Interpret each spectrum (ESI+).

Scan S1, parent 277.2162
93.070 : 100.0 (C7H9+ (C11H20O2 lost)), 277.216 : 88.9 (C18H29O2+ precursor), 107.086 : 82.3 (C8H11+ (C10H18O2 lost)), 135.117 : 61.3 (C10H15+ (C8H14O2 lost)), 121.101 : 57.9, 95.086 : 56.8 (C7H11+ (C11H18O2 lost)), 67.055 : 55.6 (C5H7+), 81.070 : 53.6 (C6H9+ (C12H20O2 lost)), 79.055 : 46.8 (C6H7+ (C12H22O2 lost)), 109.101 : 44.7 (C8H13+ (C10H16O2 lost)), 133.101 : 43.1, 119.086 : 37.3 (C9H11+ (C9H18O2 lost)), 149.133 : 36.6 (C11H17+ (C7H12O2 lost)), 105.070 : 32.6 (C8H9+ (C10H20O2 lost)), 147.117 : 31.7 (C11H15+ (C7H14O2 lost)), 91.055 : 28.8 (C7H7+ (C11H22O2 lost)), 137.059 : 25.0, 83.086 : 24.1 (C6H11+ (C12H18O2 lost)), 69.070 : 24.0 (C5H9+), 175.148 : 21.6 (C13H19+ (C5H10O2 lost)), 109.065 : 21.1 (C7H9O+ (C11H20O lost)), 55.055 : 21.0 (C4H7+), 131.085 : 11.9 (C10H11+ (C8H18O2 lost)), 159.116 : 11.4 (C12H15+ (C6H14O2 lost)), 123.117 : 10.8 (C9H15+ (C9H14O2 lost)), 161.132 : 10.8, 145.101 : 10.7 (C11H13+ (C7H16O2 lost)), 97.065 : 10.5 (C6H9O+ (C12H20O lost)), 135.080 : 10.2, 57.070 : 10.1 (C4H9+), 259.205 : 10.1, 151.111 : 9.3 (C10H15O+ (C8H14O lost)), 171.116 : 9.1, 71.086 : 8.9 (C5H11+), 137.096 : 8.7 (C9H13O+ (C9H16O lost)), 111.080 : 8.3 (C7H11O+ (C11H18O lost))
Best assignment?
[M+H]+ of FA 18:4, C18H28O2; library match, given at the level the spectrum supports. RT 251 s.

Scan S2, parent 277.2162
93.070 : 100.0 (C7H9+ (C11H20O2 lost)), 135.117 : 72.6 (C10H15+ (C8H14O2 lost)), 121.101 : 65.5, 107.086 : 63.1 (C8H11+ (C10H18O2 lost)), 79.055 : 57.2 (C6H7+ (C12H22O2 lost)), 81.070 : 41.1 (C6H9+ (C12H20O2 lost)), 95.086 : 30.6 (C7H11+ (C11H18O2 lost)), 149.132 : 26.7 (C11H17+ (C7H12O2 lost)), 67.055 : 26.0 (C5H7+), 133.101 : 19.5, 109.101 : 17.7 (C8H13+ (C10H16O2 lost)), 69.070 : 17.6 (C5H9+), 119.086 : 13.5 (C9H11+ (C9H18O2 lost)), 277.217 : 13.1 (C18H29O2+ precursor), 147.117 : 12.8 (C11H15+ (C7H14O2 lost)), 105.070 : 12.4 (C8H9+ (C10H20O2 lost)), 91.055 : 12.1 (C7H7+ (C11H22O2 lost)), 55.055 : 11.2 (C4H7+), 83.086 : 10.7 (C6H11+ (C12H18O2 lost)), 161.133 : 8.3 (C12H17+ (C6H12O2 lost)), 163.148 : 8.0 (C12H19+ (C6H10O2 lost)), 131.085 : 7.5 (C10H11+ (C8H18O2 lost)), 97.102 : 6.4 (C7H13+ (C11H16O2 lost)), 145.102 : 5.5 (C11H13+ (C7H16O2 lost)), 136.120 : 5.1, 123.117 : 4.7 (C9H15+ (C9H14O2 lost)), 235.169 : 4.2 (C15H23O2+ (C3H6 lost))
What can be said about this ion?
Lipid FA 18:3;O (C18H30O3, [M+H-H2O]+), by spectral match. Compound class: fatty acid. RT 325 s.

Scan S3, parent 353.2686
81.070 : 100.0 (C6H9+), 95.086 : 89.4 (C7H11+), 67.055 : 73.0 (C5H7+), 121.101 : 56.8, 93.070 : 55.7 (C7H9+), 107.086 : 54.9 (C8H11+), 109.101 : 54.5 (C8H13+), 135.117 : 53.6 (C10H15+), 261.221 : 47.9 (C18H29O+ (C3H8O3 lost)), 149.132 : 42.1 (C11H17+), 123.117 : 31.4 (C9H15+), 159.117 : 28.1 (C12H15+ (C9H22O4 lost)), 79.055 : 27.2 (C6H7+), 173.132 : 25.1 (C13H17+ (C8H20O4 lost)), 131.085 : 23.8 (C10H11+), 133.101 : 22.0, 145.101 : 21.5 (C11H13+), 147.117 : 19.4 (C11H15+), 119.086 : 19.3 (C9H11+), 163.148 : 19.2 (C12H19+ (C9H18O4 lost)), 105.070 : 17.7 (C8H9+), 69.070 : 15.4 (C5H9+), 187.148 : 15.4 (C14H19+ (C7H18O4 lost)), 161.133 : 15.2 (C12H17+ (C9H20O4 lost)), 243.210 : 14.3 (C18H27+ (C3H10O4 lost)), 91.055 : 13.9 (C7H7+), 83.086 : 11.8 (C6H11+), 55.055 : 10.9 (C4H7+), 117.070 : 9.8 (C9H9+), 137.132 : 8.5 (C10H17+), 57.070 : 8.5 (C4H9+), 175.149 : 6.3 (C13H19+ (C8H18O4 lost)), 201.163 : 6.1, 97.065 : 5.9, 71.086 : 5.7, 262.224 : 5.0
Identity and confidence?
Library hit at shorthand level: MG 18:3 | C21H36O4 | [M+H]+. (monoacylglycerol). RT 313 s.

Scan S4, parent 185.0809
153.055 : 100.0 (C8H9O3+ (CH4O lost)), 125.060 : 39.6 (C7H9O2+ (C2H4O2 lost)), 154.062 : 34.4 (C8H10O3+•), 185.081 : 16.5 (C9H13O4+ precursor), 169.050 : 8.0, 170.058 : 6.1, 110.037 : 4.3
Which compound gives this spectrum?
Putatively 3,4,5-Trimethoxyphenol (C9H12O4, [M+H]+): COc1cc(O)cc(OC)c1OC. RT 87 s.

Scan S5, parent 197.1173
179.107 : 100.0 (C11H15O2+ (H2O lost)), 135.117 : 51.1 (C10H15+ (CH2O3 lost)), 197.117 : 46.5 (C11H17O3+ precursor), 107.086 : 41.2 (C8H11+ (C3H6O3 lost)), 133.101 : 37.9, 161.096 : 32.1 (C11H13O+ (2 H2O lost)), 93.070 : 11.7 (C7H9+ (C4H8O3 lost)), 180.110 : 7.3, 151.112 : 5.5 (C10H15O+ (CH2O2 lost)), 121.065 : 4.8 (C8H9O+ (C3H8O2 lost)), 105.070 : 4.4 (C8H9+ (C3H8O3 lost))
Identity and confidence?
Putatively Loliolide (C11H16O3, [M+H]+): CC1(C)CC(O)CC2(C)OC(=O)C=C12. RT 134 s.

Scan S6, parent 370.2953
72.081 : 100.0 (C4H10N+), 123.117 : 24.1 (C9H15+), 370.295 : 14.9 (C21H40NO4+ precursor), 81.070 : 8.6 (C6H9+), 98.097 : 6.6 (C6H12N+)
Annotation?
Methyl 1,2,2,6,6-pentamethyl-4-piperidinyl sebacate, C21H39NO4, [M+H]+, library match (level 2). SMILES COC(=O)CCCCCCCCC(=O)OC1CC(C)(C)N(C)C(C)(C)C1. RT 217 s.

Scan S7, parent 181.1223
181.122 : 100.0 (C11H17O2+ precursor), 135.117 : 32.7 (C10H15+ (CH2O2 lost)), 163.112 : 25.6 (C11H15O+ (H2O lost)), 107.086 : 14.3 (C8H11+ (C3H6O2 lost)), 121.101 : 9.4, 95.086 : 8.6 (C7H11+ (C4H6O2 lost)), 145.101 : 6.8 (C11H13+ (2 H2O lost)), 139.075 : 5.9 (C8H11O2+ (C3H6 lost)), 93.070 : 5.0 (C7H9+ (C4H8O2 lost)), 81.070 : 3.2 (C6H9+ (C5H8O2 lost)), 123.080 : 2.6 (C8H11O+ (C3H6O lost)), 125.060 : 2.6 (C7H9O2+ (C4H8 lost)), 136.120 : 1.9, 157.011 : 1.9, 153.127 : 1.8 (C10H17O+ (CO lost)), 119.086 : 1.8 (C9H11+ (C2H6O2 lost)), 59.050 : 1.7 (C3H7O+ (C8H10O lost)), 164.115 : 1.7, 174.985 : 1.7, 109.101 : 1.7 (C8H13+ (C3H4O2 lost)), 137.132 : 1.6 (C10H17+ (CO2 lost)), 116.972 : 1.4, 121.065 : 1.3 (C8H9O+ (C3H8O lost))
Best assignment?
C11H16O2, seen as [M+H]+. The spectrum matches Dihydroactinidiolide, CC1(C)CCCC2(C)OC(=O)C=C12 (MSI level 2). Stereochemistry is not determined. RT 220 s.

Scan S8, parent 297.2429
81.070 : 100.0 (C6H9+), 95.086 : 85.4 (C7H11+), 67.055 : 75.8 (C5H7+), 109.101 : 62.3 (C8H13+ (C10H20O3 lost)), 97.102 : 60.2 (C7H13+), 69.070 : 54.5 (C5H9+), 107.086 : 54.3 (C8H11+ (C10H22O3 lost)), 125.096 : 44.6 (C8H13O+ (C10H20O2 lost)), 83.086 : 40.1 (C6H11+), 121.102 : 34.3, 93.070 : 33.7 (C7H9+), 135.117 : 33.0 (C10H15+ (C8H18O3 lost)), 79.055 : 32.1 (C6H7+), 55.055 : 31.6 (C4H7+), 123.117 : 24.4 (C9H15+ (C9H18O3 lost)), 97.065 : 16.2 (C6H9O+), 111.080 : 9.3 (C7H11O+ (C11H22O2 lost)), 131.085 : 9.0 (C10H11+ (C8H22O3 lost)), 133.101 : 8.7, 119.086 : 8.1 (C9H11+ (C9H22O3 lost)), 159.117 : 7.9 (C12H15+ (C6H18O3 lost)), 83.050 : 7.8 (C5H7O+), 91.054 : 7.1 (C7H7+), 71.050 : 6.9 (C4H7O+), 135.080 : 6.9 (C9H11O+ (C9H22O2 lost)), 149.132 : 6.7 (C11H17+ (C7H16O3 lost)), 71.086 : 6.6 (C5H11+), 279.232 : 6.4, 139.112 : 6.4 (C9H15O+ (C9H18O2 lost)), 147.116 : 6.1, 85.065 : 6.0 (C5H9O+), 137.132 : 5.7 (C10H17+ (C8H16O3 lost)), 57.070 : 5.4 (C4H9+), 187.149 : 5.1, 261.221 : 5.1, 59.050 : 4.8
What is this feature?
FA 18:2;O, C18H32O3, [M+H]+ (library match). RT 297 s.

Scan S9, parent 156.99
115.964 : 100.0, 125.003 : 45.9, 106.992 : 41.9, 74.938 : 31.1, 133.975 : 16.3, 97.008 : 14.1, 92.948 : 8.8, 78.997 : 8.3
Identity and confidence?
No annotation. RT 323 s.

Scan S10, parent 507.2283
238.122 : 100.0 (C16H16NO+ (*CC(Cc1ccccc1)NC(=O)c1ccccc1)), 105.034 : 97.7 (C7H5O+ benzoyl), 117.070 : 34.7 (C9H9+), 122.060 : 16.3 (C7H8NO+ (*NC(=O)c1ccccc1)), 64.983 : 14.8, 224.107 : 12.3 (C15H14NO+ (*C(Cc1ccccc1)NC(=O)c1ccccc1)), 239.126 : 4.7
Annotation?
Level 2: Asperphenamate | C32H30N2O4 | [M+H]+ | O=C(NC(COC(=O)C(Cc1ccccc1)NC(=O)c1ccccc1)Cc1ccccc1)c1ccccc1. RT 324 s.

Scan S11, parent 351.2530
71.086 : 100.0 (C5H11+), 179.143 : 70.3, 81.070 : 54.4 (C6H9+), 93.070 : 54.4 (C7H9+), 67.055 : 48.0 (C5H7+), 95.086 : 47.9 (C7H11+), 107.086 : 46.3 (C8H11+), 79.055 : 41.9 (C6H7+), 99.081 : 39.7, 151.112 : 33.9, 135.117 : 33.9 (C10H15+), 121.101 : 30.4, 91.055 : 29.7 (C7H7+), 133.101 : 28.6, 105.070 : 25.0 (C8H9+), 109.102 : 24.8 (C8H13+), 69.071 : 23.1 (C5H9+), 119.086 : 22.0 (C9H11+), 161.133 : 21.8, 83.086 : 21.4 (C6H11+), 147.116 : 17.7 (C11H15+), 55.055 : 16.3 (C4H7+), 57.034 : 14.9 (C3H5O+), 107.049 : 12.7, 97.065 : 12.2 (C6H9O+), 95.050 : 6.1, 277.216 : 5.9, 145.101 : 5.6, 159.117 : 5.5, 191.001 : 5.3, 153.127 : 5.2, 163.112 : 4.9, 83.050 : 4.3 (C5H7O+), 137.096 : 4.3, 165.127 : 4.2
Which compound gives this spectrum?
[M+H]+ of C21H34O4. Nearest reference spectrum 10-Gingerol, CCCCCCCCCC(O)CC(=O)CCc1ccc(O)c(OC)c1; the fit is partial, so an isomer is as likely. Branching and double-bond position are not determined by this spectrum. RT 327 s.

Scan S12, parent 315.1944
187.112 : 100.0 (C13H15O+ (C7H12O2 lost)), 315.195 : 12.8 (C20H27O3+ precursor), 199.112 : 10.0 (C14H15O+ (C6H12O2 lost)), 213.127 : 7.5 (C15H17O+ (C5H10O2 lost)), 227.143 : 6.7 (C16H19O+ (C4H8O2 lost)), 188.116 : 5.6, 269.191 : 5.6 (C19H25O+ (CH2O2 lost)), 147.080 : 5.1 (C10H11O+ (C10H16O2 lost)), 131.086 : 4.2 (C10H11+ (C10H16O3 lost))
Identity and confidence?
Putatively 1,4a-dimethyl-9-oxo-7-propan-2-yl-3,4,10,10a-tetrahydro-2H-phenanthrene-1-carboxylic acid (C20H26O3, [M+H]+): CC(C)c1ccc2c(c1)C(=O)CC1C(C)(C(=O)O)CCCC21C. RT 326 s.

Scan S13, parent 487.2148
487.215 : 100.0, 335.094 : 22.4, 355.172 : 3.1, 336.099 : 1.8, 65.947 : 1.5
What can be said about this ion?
Unknown. RT 132 s.

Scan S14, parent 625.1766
317.065 : 100.0 (C16H13O7+), 85.029 : 15.2 (C4H5O2+), 71.050 : 10.2 (C4H7O+), 318.068 : 6.1
Annotation?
[M+H]+ of isorhamnetin-3-O-rutinoside (C28H32O16); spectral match. COc1cc(-c2oc3cc(O)cc(O)c3c(=O)c2OC2OC(COC3OC(C)C(O)C(O)C3O)C(O)C(O)C2O)ccc1O Could also be Isorhamnetin 3-O-neohesperidoside (COc1cc(-c2oc3cc(O)cc(O)c3c(=O)c2OC2OC(CO)C(O)C(O)C2OC2OC(C)C(O)C(O)C2O)ccc1O). RT 125 s.

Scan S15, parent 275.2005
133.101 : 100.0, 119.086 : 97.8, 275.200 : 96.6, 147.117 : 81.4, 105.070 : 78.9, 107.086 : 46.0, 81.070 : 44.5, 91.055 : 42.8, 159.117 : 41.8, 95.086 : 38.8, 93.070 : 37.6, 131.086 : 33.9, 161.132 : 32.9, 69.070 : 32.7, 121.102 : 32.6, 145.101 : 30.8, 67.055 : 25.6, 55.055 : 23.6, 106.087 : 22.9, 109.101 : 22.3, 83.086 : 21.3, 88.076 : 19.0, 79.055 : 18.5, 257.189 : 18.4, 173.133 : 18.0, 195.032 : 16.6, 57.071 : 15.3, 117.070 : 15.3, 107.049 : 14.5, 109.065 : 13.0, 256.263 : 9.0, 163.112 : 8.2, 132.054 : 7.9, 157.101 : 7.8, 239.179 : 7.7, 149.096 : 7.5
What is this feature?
Unknown. RT 260 s.

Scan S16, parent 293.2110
81.070 : 100.0 (C6H9+), 107.086 : 78.5 (C8H11+ (C10H18O3 lost)), 67.055 : 58.1 (C5H7+), 234.988 : 53.1, 275.200 : 52.6, 95.086 : 49.7 (C7H11+ (C11H18O3 lost)), 93.070 : 46.9 (C7H9+), 105.070 : 46.7 (C8H9+ (C10H20O3 lost)), 119.086 : 45.2 (C9H11+ (C9H18O3 lost)), 79.055 : 42.8 (C6H7+), 97.102 : 42.5 (C7H13+ (C11H16O3 lost)), 133.101 : 41.7, 83.086 : 40.9 (C6H11+), 69.070 : 40.2 (C5H9+), 55.055 : 39.8 (C4H7+), 121.101 : 38.1, 109.101 : 37.9 (C8H13+ (C10H16O3 lost)), 125.096 : 35.0 (C8H13O+ (C10H16O2 lost)), 149.096 : 34.9 (C10H13O+ (C8H16O2 lost)), 147.116 : 31.7 (C11H15+ (C7H14O3 lost)), 95.049 : 28.9 (C6H7O+ (C12H22O2 lost)), 109.065 : 27.6 (C7H9O+ (C11H20O2 lost)), 91.054 : 27.4 (C7H7+), 145.101 : 26.1 (C11H13+ (C7H16O3 lost)), 163.112 : 26.1 (C11H15O+ (C7H14O2 lost)), 159.117 : 21.3 (C12H15+ (C6H14O3 lost)), 137.096 : 21.0 (C9H13O+ (C9H16O2 lost)), 131.085 : 19.0 (C10H11+ (C8H18O3 lost)), 117.070 : 18.3 (C9H9+ (C9H20O3 lost)), 135.117 : 18.2 (C10H15+ (C8H14O3 lost)), 151.112 : 18.1 (C10H15O+ (C8H14O2 lost)), 276.204 : 17.7, 247.206 : 16.9 (C17H27O+ (CH2O2 lost)), 123.081 : 16.5 (C8H11O+ (C10H18O2 lost)), 55.019 : 13.8 (C3H3O+), 173.133 : 9.4 (C13H17+ (C5H12O3 lost))
Identity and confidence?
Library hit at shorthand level: FA 18:3;O2 | C18H30O4 | [M+H-H2O]+. RT 199 s.

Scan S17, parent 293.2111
107.086 : 100.0 (C8H11+ (C10H18O3 lost)), 151.112 : 66.3 (C10H15O+ (C8H14O2 lost)), 81.070 : 56.1 (C6H9+), 95.086 : 53.8 (C7H11+ (C11H18O3 lost)), 119.086 : 53.2 (C9H11+ (C9H18O3 lost)), 67.055 : 51.9 (C5H7+), 93.070 : 47.6 (C7H9+), 79.055 : 47.5 (C6H7+), 133.101 : 44.5, 105.070 : 41.3 (C8H9+ (C10H20O3 lost)), 293.211 : 41.0 (C18H29O3+ precursor), 95.049 : 37.5 (C6H7O+ (C12H22O2 lost)), 91.054 : 34.7 (C7H7+), 275.200 : 33.1 (C18H27O2+ (H2O lost)), 69.070 : 32.7 (C5H9+), 145.101 : 28.8 (C11H13+ (C7H16O3 lost)), 149.096 : 28.7 (C10H13O+ (C8H16O2 lost)), 121.101 : 28.7, 147.117 : 27.5 (C11H15+ (C7H14O3 lost)), 125.096 : 25.0 (C8H13O+ (C10H16O2 lost)), 109.101 : 24.7 (C8H13+ (C10H16O3 lost)), 97.102 : 24.6 (C7H13+ (C11H16O3 lost)), 83.086 : 24.4 (C6H11+), 97.065 : 21.6 (C6H9O+ (C12H20O2 lost)), 135.080 : 13.8 (C9H11O+ (C9H18O2 lost)), 55.055 : 13.4 (C4H7+), 71.086 : 13.0, 163.112 : 12.8 (C11H15O+ (C7H14O2 lost)), 109.065 : 12.3 (C7H9O+ (C11H20O2 lost)), 131.086 : 11.6 (C10H11+ (C8H18O3 lost)), 159.117 : 10.5 (C12H15+ (C6H14O3 lost)), 135.117 : 10.1 (C10H15+ (C8H14O3 lost)), 161.133 : 8.9, 229.957 : 8.7, 276.203 : 8.2, 107.049 : 8.1 (C7H7O+ (C11H22O2 lost))
Which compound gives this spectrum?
Lipid FA 18:3;O2 (C18H30O4, [M+H-H2O]+), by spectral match. RT 237 s.

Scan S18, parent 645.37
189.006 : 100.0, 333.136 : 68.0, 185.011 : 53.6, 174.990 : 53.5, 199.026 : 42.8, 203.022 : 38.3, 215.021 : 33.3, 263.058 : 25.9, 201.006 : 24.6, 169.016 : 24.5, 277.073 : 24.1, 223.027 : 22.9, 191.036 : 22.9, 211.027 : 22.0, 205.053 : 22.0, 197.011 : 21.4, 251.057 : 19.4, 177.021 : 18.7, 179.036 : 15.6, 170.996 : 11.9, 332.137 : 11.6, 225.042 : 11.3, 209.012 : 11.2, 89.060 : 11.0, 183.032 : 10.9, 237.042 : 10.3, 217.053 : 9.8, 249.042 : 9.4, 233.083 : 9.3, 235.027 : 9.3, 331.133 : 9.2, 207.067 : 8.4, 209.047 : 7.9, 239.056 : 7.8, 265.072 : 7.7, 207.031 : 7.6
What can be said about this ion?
Unassigned. RT 321 s.

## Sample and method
Sample origin: Euphorbiaceae
MS platform: Q-Exactive Plus
Preparation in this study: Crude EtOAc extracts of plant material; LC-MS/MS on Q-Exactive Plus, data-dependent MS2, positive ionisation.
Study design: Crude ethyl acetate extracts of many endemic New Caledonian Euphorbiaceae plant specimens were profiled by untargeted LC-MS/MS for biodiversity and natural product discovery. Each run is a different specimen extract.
Extract: ethyl acetate
Method: Q-Exactive Plus, ddMS2, positive mode
Material: plant crude extract
Setting: New Caledonia
Project: New Caledonian Euphorbiaceae part2
